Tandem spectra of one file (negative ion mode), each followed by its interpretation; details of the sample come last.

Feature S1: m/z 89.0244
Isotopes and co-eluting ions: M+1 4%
41.0029	268	C2HO- (loss of CH4O2)
43.0185	999	C2H3O- (loss of CH2O2)
89.0240	505	C3H5O3- precursor
Composition C3H5O3-; not identified further. Eluted at 9.1 min. CE 35.

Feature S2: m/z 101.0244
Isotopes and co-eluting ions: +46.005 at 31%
41.0029	403	C2HO- (loss of C2H4O2)
43.0186	20
57.0342	999	C3H5O- (loss of CO2)
59.0134	193	C2H3O2- (loss of C2H2O)
60.0168	141
73.0292	34
101.0240	62	C4H5O3- precursor
Composition C4H5O3-; not identified further. Eluted at 9.1 min. CE 35.

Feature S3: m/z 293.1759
59.0135	101	C2H3O2-
68.9954	275
71.0136	143	C3H3O2-
112.9850	281
136.0887	260	C9H12O-•
154.0618	105
192.1148	259	C12H16O2-•
193.1591	297	C13H21O- (loss of C4H4O3)
214.9133	431
220.1461	420	C14H20O2-•
221.1539	999	C14H21O2- (loss of C3H4O2)
232.9239	512
236.1047	359	C13H16O4-•
274.8797	267
Ion C17H25O4-, likely [M-H]- of C17H26O4; structure open. Likely class: Prenol lipids. Eluted at 8.9 min. CE 35.
Ranked candidates for C17H26O4 [M-H]-: CC(C)(C)C1=CC(O)(CCC(=O)O)C=C(C(C)(C)C)C1=O (0.43) | 2-(3,5-ditert-butyl-4-hydroxyphenoxy)propanoic acid, CC(Oc1cc(C(C)(C)C)c(O)c(C(C)(C)C)c1)C(=O)O (0.04) | CCOC(=O)C1=CC(O)(C(C)(C)C)C(=O)C(C(C)(C)C)=C1 (0.03) | other (0.50)

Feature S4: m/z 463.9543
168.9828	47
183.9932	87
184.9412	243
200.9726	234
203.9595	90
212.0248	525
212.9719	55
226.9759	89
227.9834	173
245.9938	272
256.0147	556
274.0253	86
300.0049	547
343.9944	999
Unassigned. Eluted at 9.1 min. CE 35.

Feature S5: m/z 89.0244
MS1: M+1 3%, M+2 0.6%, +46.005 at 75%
41.0029	287	C2HO- (loss of CH4O2)
43.0185	999	C2H3O- (loss of CH2O2)
71.0135	28
89.0240	515	C3H5O3- precursor
Composition C3H5O3-; not identified further. Eluted at 9.0 min. CE 35.

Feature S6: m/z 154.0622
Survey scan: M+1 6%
40.0189	47
41.9981	96
59.0134	285
66.0346	87	C4H4N- (loss of C2H4N2O2)
67.0298	214	C3H3N2- (loss of C3H5NO2)
72.0087	163	C2H2NO2- (loss of C4H6N2)
80.0375	200	C4H4N2-•
81.0454	209	C4H5N2- (piece *Cc1cnc[nH]1)
93.0453	999	C5H5N2- (loss of CH3NO2)
108.0562	57	C5H6N3- (loss of CH2O2)
110.0718	149	C5H8N3- (loss of CO2)
136.0512	40	C6H6N3O- (loss of H2O)
137.0350	204	C6H5N2O2- (loss of NH3)
154.0616	278	C6H8N3O2- precursor
Putatively histidine (C6H9N3O2, [M-H]-): NC(Cc1cnc[nH]1)C(=O)O. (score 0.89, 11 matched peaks). Eluted at 9.2 min. CE 35.

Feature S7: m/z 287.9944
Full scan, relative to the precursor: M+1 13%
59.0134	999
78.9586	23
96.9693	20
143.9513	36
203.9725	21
No confident match or formula. Eluted at 9.0 min. CE 35.

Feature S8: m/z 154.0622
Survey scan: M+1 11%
40.0189	38
41.9982	74
59.0134	298
66.0345	92	C4H4N- (loss of C2H4N2O2)
67.0298	185	C3H3N2- (loss of C3H5NO2)
72.0087	164	C2H2NO2- (loss of C4H6N2)
74.0242	42	C2H4NO2- glycinate
80.0375	189	C4H4N2-•
81.0454	212	C4H5N2- (piece *Cc1cnc[nH]1)
93.0453	999	C5H5N2- (loss of CH3NO2)
108.0564	64	C5H6N3- (loss of CH2O2)
110.0717	147	C5H8N3- (loss of CO2)
137.0350	140	C6H5N2O2- (loss of NH3)
154.0616	350	C6H8N3O2- precursor
C6H9N3O2, seen as [M-H]-. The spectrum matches histidine, NC(Cc1cnc[nH]1)C(=O)O (MSI level 2). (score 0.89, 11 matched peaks). Eluted at 9.1 min. CE 35.

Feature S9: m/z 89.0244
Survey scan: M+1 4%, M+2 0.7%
41.0028	283	C2HO- (loss of CH4O2)
43.0185	999	C2H3O- (loss of CH2O2)
71.0134	29
89.0239	504	C3H5O3- precursor
Composition C3H5O3-; not identified further. Eluted at 9.1 min. CE 35.

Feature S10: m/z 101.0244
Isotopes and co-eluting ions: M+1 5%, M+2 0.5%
41.0029	370	C2HO- (loss of C2H4O2)
57.0342	999	C3H5O- (loss of CO2)
59.0134	56	C2H3O2- (loss of C2H2O)
60.0168	31
101.0239	33	C4H5O3- precursor
Composition C4H5O3-; not identified further. Eluted at 8.9 min. CE 35.

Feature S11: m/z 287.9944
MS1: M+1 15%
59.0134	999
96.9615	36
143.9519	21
Not annotated. Eluted at 9.1 min. CE 35.

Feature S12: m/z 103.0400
41.0029	306	C2HO- (loss of C2H6O2)
41.9981	320
42.9689	37
42.9952	61
43.0015	152
57.0342	724	C3H5O- (loss of CH2O2)
59.0134	999	C2H3O2- (loss of C2H4O)
73.0291	228	C3H5O2- (loss of CH2O)
92.9023	50
103.0396	343	C4H7O3- precursor
Composition C4H7O3-; not identified further. Eluted at 9.2 min. CE 35.

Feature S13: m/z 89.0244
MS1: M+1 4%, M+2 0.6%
41.0029	265	C2HO- (loss of CH4O2)
43.0185	999	C2H3O- (loss of CH2O2)
71.0135	20
89.0240	494	C3H5O3- precursor
Composition C3H5O3-; not identified further. Eluted at 8.9 min. CE 35.

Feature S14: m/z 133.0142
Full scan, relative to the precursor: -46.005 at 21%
41.0029	90	C2HO- (loss of C2H4O4)
43.0185	384	C2H3O- (loss of C2H2O4)
44.9979	33	CHO2- (loss of C3H4O3)
59.0134	143	C2H3O2- acetate or sugar cross-ring ion
71.0135	999	C3H3O2- (loss of CH2O3)
72.9927	210	C2HO3- (loss of C2H4O2)
73.0291	223
89.0240	88	C3H5O3- (loss of CO2)
115.0031	402	C4H3O4- (loss of H2O)
133.0136	120	C4H5O5- precursor
[M-H]- of Malic acid (C4H6O5); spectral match. O=C(O)CC(O)C(=O)O. Class: Hydroxy acids and derivatives. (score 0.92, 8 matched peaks). Eluted at 9.1 min. CE 35.

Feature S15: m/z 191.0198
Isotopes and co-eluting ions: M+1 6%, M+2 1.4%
41.0029	83	C2HO- (loss of C4H6O6)
43.0185	67	C2H3O- (loss of C4H4O6)
57.0342	289	C3H5O- (loss of C3H2O6)
59.0134	43	C2H3O2- acetate or sugar cross-ring ion
67.0186	77	C4H3O- (loss of C2H4O6)
85.0291	544	C4H5O2- (loss of C2H2O5)
87.0083	840	C3H3O3- (loss of C3H4O4)
111.0082	999	C5H3O3- (loss of CH4O4)
129.0187	36	C5H5O4- (loss of CH2O3)
[M-H]- of Citric acid (C6H8O7); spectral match. O=C(O)CC(O)(CC(=O)O)C(=O)O. (Organic acids and derivatives / Carboxylic acids and derivatives). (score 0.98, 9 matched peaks). Eluted at 8.9 min. CE 35.

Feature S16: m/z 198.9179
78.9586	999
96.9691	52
Unknown. Eluted at 9.0 min. CE 35.

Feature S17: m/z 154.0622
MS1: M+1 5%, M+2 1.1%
40.0189	53	C2H2N- (loss of C4H6N2O2)
41.9981	73	CNO- (loss of C5H8N2O)
59.0134	228
66.0345	74	C4H4N- (loss of C2H4N2O2)
67.0298	187	C3H3N2- (loss of C3H5NO2)
72.0087	162	C2H2NO2- (loss of C4H6N2)
80.0376	177	C4H4N2-•
81.0454	278	C4H5N2- (piece *Cc1cnc[nH]1)
93.0453	999	C5H5N2- (loss of CH3NO2)
108.0562	82	C5H6N3- (loss of CH2O2)
110.0718	145	C5H8N3- (loss of CO2)
136.0512	43	C6H6N3O- (loss of H2O)
137.0350	182	C6H5N2O2- (loss of NH3)
154.0616	296	C6H8N3O2- precursor
Neutral formula C6H9N3O2 ([M-H]-); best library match histidine, SMILES NC(Cc1cnc[nH]1)C(=O)O. Eluted at 9.0 min. CE 35.

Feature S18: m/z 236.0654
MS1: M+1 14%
44.0232	104
49.0288	101	CH5O2- (loss of C7H6N3NaO2)
59.0134	917	C2H3O2- (loss of C6H8N3NaO2)
60.0169	192
60.9504	96
61.9880	553
73.9309	104
81.0457	150	C4H5N2- (loss of C4H6NNaO4)
85.0872	96
88.9878	130	C2HO4- (loss of C6H10N3Na)
93.0453	450	C5H5N2- (loss of C3H6NNaO4)
137.0350	118	C6H5N2O2- (loss of C2H6NNaO2)
154.0616	999	C6H8N3O2- (loss of C2H3NaO2)
177.0911	129
Composition C8H11N3NaO4-; not identified further. Likely class: Carboxylic acids and derivatives. This ion alone may not settle the call. Eluted at 8.9 min. CE 35.

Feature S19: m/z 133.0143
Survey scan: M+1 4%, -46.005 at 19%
41.0028	73	C2HO- (loss of C2H4O4)
43.0185	284	C2H3O- (loss of C2H2O4)
44.9978	42	CHO2- (loss of C3H4O3)
59.0134	142	C2H3O2- acetate or sugar cross-ring ion
71.0134	999	C3H3O2- (loss of CH2O3)
72.9927	209	C2HO3- (loss of C2H4O2)
73.0291	193
75.0086	30
78.9586	62
89.0240	68	C3H5O3- (loss of CO2)
96.9691	37
115.0031	407	C4H3O4- (loss of H2O)
133.0136	105	C4H5O5- precursor
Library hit: Malic acid; C4H6O5; [M-H]-; O=C(O)CC(O)C(=O)O. (Organic acids and derivatives > Hydroxy acids and derivatives). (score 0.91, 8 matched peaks). Eluted at 9.0 min. CE 35.

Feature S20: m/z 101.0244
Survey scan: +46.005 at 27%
41.0029	362	C2HO- (loss of C2H4O2)
41.9983	38
54.9014	24
57.0342	999	C3H5O- (loss of CO2)
59.0134	318	C2H3O2- (loss of C2H2O)
60.0168	216
73.0292	55	C3H5O2- (loss of CO)
83.0135	35
101.0240	68	C4H5O3- precursor
Composition C4H5O3-; not identified further. Eluted at 9.2 min. CE 35.

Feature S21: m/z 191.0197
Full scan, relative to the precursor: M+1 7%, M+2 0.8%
41.0029	65	C2HO- (loss of C4H6O6)
43.0185	46	C2H3O- (loss of C4H4O6)
57.0342	229	C3H5O- (loss of C3H2O6)
59.0134	32	C2H3O2- acetate or sugar cross-ring ion
67.0185	69	C4H3O- (loss of C2H4O6)
72.9927	102
73.0291	132
85.0290	510	C4H5O2- (loss of C2H2O5)
87.0083	644	C3H3O3- (loss of C3H4O4)
111.0082	999	C5H3O3- (loss of CH4O4)
117.0188	35
129.0188	46	C5H5O4- (loss of CH2O3)
191.0189	21	C6H7O7- precursor
[M-H]- of Citric acid (C6H8O7); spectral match. O=C(O)CC(O)(CC(=O)O)C(=O)O. (Organic acids and derivatives / Carboxylic acids and derivatives). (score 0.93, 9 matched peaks). Eluted at 9.2 min. CE 35.

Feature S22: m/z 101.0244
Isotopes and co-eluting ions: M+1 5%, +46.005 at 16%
41.0029	418	C2HO- (loss of C2H4O2)
57.0342	999	C3H5O- (loss of CO2)
59.0134	112	C2H3O2- (loss of C2H2O)
60.0168	86
101.0239	42	C4H5O3- precursor
Composition C4H5O3-; not identified further. Eluted at 9.0 min. CE 35.

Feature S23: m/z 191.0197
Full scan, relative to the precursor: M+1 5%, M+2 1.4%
41.0029	58	C2HO- (loss of C4H6O6)
43.0185	43	C2H3O- (loss of C4H4O6)
57.0342	263	C3H5O- (loss of C3H2O6)
59.0134	98	C2H3O2- acetate or sugar cross-ring ion
67.0185	86	C4H3O- (loss of C2H4O6)
72.9927	163
73.0291	186
85.0290	532	C4H5O2- (loss of C2H2O5)
87.0083	658	C3H3O3- (loss of C3H4O4)
101.0240	28
111.0082	999	C5H3O3- (loss of CH4O4)
117.0188	44
129.0187	51	C5H5O4- (loss of CH2O3)
154.9978	23
Citric acid, C6H8O7, [M-H]-, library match (level 2). SMILES O=C(O)CC(O)(CC(=O)O)C(=O)O. (Organic acids and derivatives > Carboxylic acids and derivatives). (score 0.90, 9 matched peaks). Eluted at 9.1 min. CE 35.

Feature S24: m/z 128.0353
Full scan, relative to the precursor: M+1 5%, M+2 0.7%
41.9981	64	CNO- (loss of C4H6O2)
47.9448	17
62.9559	18
82.0294	63	C4H4NO- (loss of CH2O2)
84.0451	33	C4H6NO- (loss of CO2)
128.0347	999	C5H6NO3- precursor
Composition C5H6NO3-; not identified further. Eluted at 8.9 min. CE 35.

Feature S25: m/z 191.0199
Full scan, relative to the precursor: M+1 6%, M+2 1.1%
41.0029	73	C2HO- (loss of C4H6O6)
43.0185	73	C2H3O- (loss of C4H4O6)
57.0342	243	C3H5O- (loss of C3H2O6)
59.0134	44	C2H3O2- acetate or sugar cross-ring ion
67.0185	71	C4H3O- (loss of C2H4O6)
85.0290	506	C4H5O2- (loss of C2H2O5)
87.0083	794	C3H3O3- (loss of C3H4O4)
111.0082	999	C5H3O3- (loss of CH4O4)
129.0188	34	C5H5O4- (loss of CH2O3)
C6H8O7, seen as [M-H]-. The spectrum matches Citric acid, O=C(O)CC(O)(CC(=O)O)C(=O)O (MSI level 2). Compound class: Organic acids and derivatives / Carboxylic acids and derivatives. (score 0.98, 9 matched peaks). Eluted at 9.0 min. CE 35.

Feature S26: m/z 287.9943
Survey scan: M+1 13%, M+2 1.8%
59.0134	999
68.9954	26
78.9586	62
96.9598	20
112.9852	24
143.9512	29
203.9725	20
Unassigned. Eluted at 8.9 min. CE 35.

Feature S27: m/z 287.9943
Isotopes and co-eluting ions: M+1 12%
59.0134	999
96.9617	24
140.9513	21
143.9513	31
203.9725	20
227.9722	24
No confident match or formula. Eluted at 9.2 min. CE 35.

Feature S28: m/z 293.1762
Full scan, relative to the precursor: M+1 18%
48.0662	61
65.9393	53
70.9678	60
71.0136	132	C3H3O2-
136.0887	422	C9H12O-•
192.1150	242	C12H16O2-•
193.1590	569	C13H21O- (loss of C4H4O3)
205.1225	93	C13H17O2- (loss of C4H8O2)
209.7731	67
220.1461	531	C14H20O2-•
221.1539	999	C14H21O2- (loss of C3H4O2)
236.1045	451	C13H16O4-•
249.1853	109	C16H25O2- (loss of CO2)
293.1756	127	C17H25O4- precursor
Composition C17H25O4-; not identified further. Likely class: Prenol lipids. Eluted at 9.2 min. CE 35.

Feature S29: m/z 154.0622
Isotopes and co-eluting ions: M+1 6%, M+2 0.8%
40.0189	41
41.9981	56
59.0134	158
66.0345	91	C4H4N- (loss of C2H4N2O2)
67.0298	195	C3H3N2- (loss of C3H5NO2)
72.0087	144	C2H2NO2- (loss of C4H6N2)
80.0376	158	C4H4N2-•
81.0454	222	C4H5N2- (piece *Cc1cnc[nH]1)
93.0453	999	C5H5N2- (loss of CH3NO2)
108.0562	61	C5H6N3- (loss of CH2O2)
109.0402	37	C5H5N2O- (loss of CH3NO)
110.0718	131	C5H8N3- (loss of CO2)
137.0350	130	C6H5N2O2- (loss of NH3)
154.0616	270	C6H8N3O2- precursor
histidine, C6H9N3O2, [M-H]-, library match (level 2). SMILES NC(Cc1cnc[nH]1)C(=O)O. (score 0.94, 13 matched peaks). Eluted at 8.9 min. CE 35.

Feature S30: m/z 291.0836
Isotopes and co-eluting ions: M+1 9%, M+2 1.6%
75.0083	133	C2H3O3-
86.0243	83	C3H4NO2-
88.0399	999	C3H6NO2-
114.0555	102	C5H8NO2- (loss of C5H7NO6)
132.0296	80	C4H6NO4- (piece *N(CC(=O)O)CC(=O)O)
143.0819	86	C6H11N2O2- (loss of C4H4O6)
145.0976	90	C6H13N2O2- (loss of C4H2O6)
157.0975	324	C7H13N2O2- (loss of C3H2O6)
159.1132	554	C7H15N2O2- (loss of C3O6)
171.0768	76	C7H11N2O3- (loss of C3H4O5)
187.0717	66	C7H11N2O4- (loss of C3H4O4)
201.0873	105	C8H13N2O4- (loss of C2H2O4)
273.0716	84	C10H13N2O7- (loss of H2O)
291.0824	158	C10H15N2O8- precursor
C10H16N2O8, seen as [M-H]-. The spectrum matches EDTA, O=C(O)CN(CCN(CC(=O)O)CC(=O)O)CC(=O)O (MSI level 2). Compound class: Carboxylic acids and derivatives. Eluted at 9.0 min. CE 35.

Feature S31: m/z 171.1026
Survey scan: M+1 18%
41.0030	155	C2HO- (loss of C7H14O2)
41.9981	403
45.9204	137
59.0135	332	C2H3O2- (loss of C7H12O)
82.8714	172
99.0811	199	C6H11O- (loss of C3H4O2)
116.0210	143
127.0758	999	C7H11O2- (loss of C2H4O)
127.1122	255	C8H15O- (loss of CO2)
171.1019	870	C9H15O3- precursor
Composition C9H15O3-; not identified further. Eluted at 9.1 min. CE 35.

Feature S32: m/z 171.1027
41.9981	304
43.0186	139	C2H3O- (loss of C7H12O2)
59.0134	337	C2H3O2- (loss of C7H12O)
84.0088	135
99.0811	133	C6H11O- (loss of C3H4O2)
115.1269	106
127.0759	999	C7H11O2- (loss of C2H4O)
127.1125	250	C8H15O- (loss of CO2)
140.8293	111
171.1020	819	C9H15O3- precursor
Composition C9H15O3-; not identified further. Eluted at 9.2 min. CE 35.

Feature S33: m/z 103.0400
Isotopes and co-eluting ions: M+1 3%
41.0029	229	C2HO- (loss of C2H6O2)
41.9981	328
42.9952	53
43.0015	210
43.9579	31
50.0113	29
57.0342	641	C3H5O- (loss of CH2O2)
59.0134	999	C2H3O2- (loss of C2H4O)
59.0385	28
61.9881	39
69.9546	27
70.9027	34
73.0291	141	C3H5O2- (loss of CH2O)
103.0396	302	C4H7O3- precursor
Composition C4H7O3-; not identified further. Eluted at 8.9 min. CE 35.

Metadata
Species: Homo sapiens
Mass spectrometer: Thermo Orbitrap Fusion Lumos Tribrid
Study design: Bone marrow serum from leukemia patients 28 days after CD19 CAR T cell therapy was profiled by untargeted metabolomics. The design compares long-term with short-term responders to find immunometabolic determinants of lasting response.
Method: HILIC negative
Material: bone marrow serum
Clinical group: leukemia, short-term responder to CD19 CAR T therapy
Time: day 28 after CAR T infusion
Treatment: CD19 CAR T cell therapy
Title: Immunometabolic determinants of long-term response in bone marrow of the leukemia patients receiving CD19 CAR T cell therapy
